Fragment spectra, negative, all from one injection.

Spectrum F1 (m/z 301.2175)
top [above 60% of base peak]: [301.217 [C20H29O2- precursor]]
high [25-60%]: [283.207 [C20H27O-]]
low [below 5%]: [257.155 [C17H21O2-]	284.210]
Assignment: The ion is C20H29O2-. Class: Prenol lipids. Collision energy 27.5.

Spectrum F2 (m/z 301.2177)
top [above 60% of base peak]: [271.207 [C19H27O-]	301.218 [C20H29O2- precursor]]
mid [5-25%]: [243.176 [C17H23O-]]
low [below 5%]: [269.191 [C19H25O-]	272.210	283.207 [C20H27O-]]
Assignment: The ion is C20H29O2-. Collision energy 27.5.

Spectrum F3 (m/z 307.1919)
top [above 60% of base peak]: [185.119 [C10H17O3-]	307.192 [C18H27O4- precursor]]
high [25-60%]: [165.129 [C11H17O-]	171.103 [C9H15O3-]	181.123 [C11H17O2-]	209.118 [C12H17O3-]	245.191 [C17H25O-]	289.182 [C18H25O3-]]
mid [5-25%]: [59.014 [C2H3O2-]	97.066 [C6H9O-]	121.066 [C8H9O-]	125.097 [C8H13O-]	151.113 [C10H15O-]	153.092 [C9H13O2-]]
Assignment: The ion is C18H27O4-. Collision energy 27.5.
